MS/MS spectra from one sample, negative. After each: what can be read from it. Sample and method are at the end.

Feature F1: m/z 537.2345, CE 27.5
107.050 (3), 134.038 (4), 135.045 (100, C8H7O2-), 179.035 (11, C9H7O4-), 213.150 (6, C12H21O3-), 537.235 (3, C27H37O11- (precursor))
ID: Ion C27H37O11-, likely [M-H]- of C27H38O11; structure open.

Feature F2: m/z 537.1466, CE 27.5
59.014 (31, C2H3O2-), 61.093 (3), 71.014 (4), 82.954 (8), 103.004 (40, C3H3O4-), 107.014 (3), 123.009 (13), 123.046 (3), 124.017 (6), 125.024 (11, C6H5O3-), 151.004 (9), 168.006 (3), 169.014 (15, C7H5O5-), 202.777 (3), 301.001 (4), 433.136 (100, C18H25O12-)
ID: Precursor ion composition C21H29O16-; no structure assigned.

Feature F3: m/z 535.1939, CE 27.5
59.014 (41, C2H3O2-), 71.014 (16, C3H3O2-), 85.030 (4), 89.024 (14, C3H5O3-), 101.024 (10, C4H5O3-), 108.046 (5, C6H6NO-), 113.024 (7, C5H5O3-), 119.035 (4), 132.046 (34, C8H6NO-), 134.061 (23, C8H8NO-), 176.035 (8, C9H6NO3-), 190.051 (6, C10H8NO3-), 251.120 (4), 279.114 (15, C17H15N2O2-), 295.109 (4, C17H15N2O3-), 323.104 (10, C18H15N2O4-), 435.178 (5, C21H27N2O8-), 459.178 (20, C23H27N2O8- (loss of C2H4O3)), 503.168 (100, C24H27N2O10- (loss of CH4O)), 504.172 (7), 517.185 (7, C25H29N2O10- (loss of H2O)), 535.194 (11, C25H31N2O11- (precursor))
ID: Ion C25H31N2O11-, likely [M-H]- of C25H32N2O11; structure open.

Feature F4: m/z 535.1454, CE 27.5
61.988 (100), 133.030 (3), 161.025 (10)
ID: Not annotated.

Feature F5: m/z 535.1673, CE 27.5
59.014 (100, C2H3O2-), 71.014 (65, C3H3O2-), 73.029 (10, C3H5O2-), 85.029 (16, C4H5O2-), 89.024 (74, C3H5O3-), 91.019 (11), 96.960 (16), 101.024 (40, C4H5O3-), 113.025 (27, C5H5O3-), 119.035 (33, C4H7O4-), 122.037 (11, C7H6O2-•), 125.024 (39, C6H5O3-), 133.030 (13, C8H5O2-), 151.040 (65, C8H7O3-), 161.046 (15, C6H9O5-), 169.015 (18, C7H5O5-), 179.056 (21, C6H11O6-), 221.067 (19, C8H13O7-), 270.090 (12, C16H14O4-•), 285.114 (81, C17H17O4-), 323.100 (35, C12H19O10-), 475.180 (11)
ID: The ion is C22H31O15-.

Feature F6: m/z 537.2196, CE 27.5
59.014 (42, C2H3O2-), 60.993 (15, CHO3-), 61.988 (5), 71.014 (10, C3H3O2-), 85.030 (5, C4H5O2-), 88.988 (100, C2HO4-), 89.025 (31, C3H5O3-), 101.025 (7, C4H5O3-), 113.025 (4, C5H5O3-), 125.024 (9, C6H5O3-), 145.029 (4), 161.046 (6, C6H9O5-), 169.014 (5, C7H5O5-), 183.139 (7, C11H19O2-), 195.139 (6, C12H19O2-), 213.150 (55, C12H21O3-), 281.124 (15, C11H21O8-), 298.983 (4), 299.991 (5), 301.000 (4), 493.078 (4)
ID: The ion is best explained as C23H37O14-.

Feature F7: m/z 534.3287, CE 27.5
101.024 (4), 235.083 (4), 253.093 (12, C9H17O8-), 255.233 (100, C16H31O2-), 256.236 (4)
ID: The ion is C26H48NO10-.

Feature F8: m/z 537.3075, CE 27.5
59.014 (100, C2H3O2-), 85.030 (5, C4H5O2-), 295.061 (4), 325.109 (4), 477.285 (48, C27H41O7- (loss of C2H4O2)), 478.290 (4)
ID: The ion is C29H45O9-.

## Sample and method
Study organism: Stachyurus yunnanensis
Mass spectrometer: Q Exactive
Project: Reference metabolome of Stachyurus yunnanensis, several tissues, redundant spectra removed
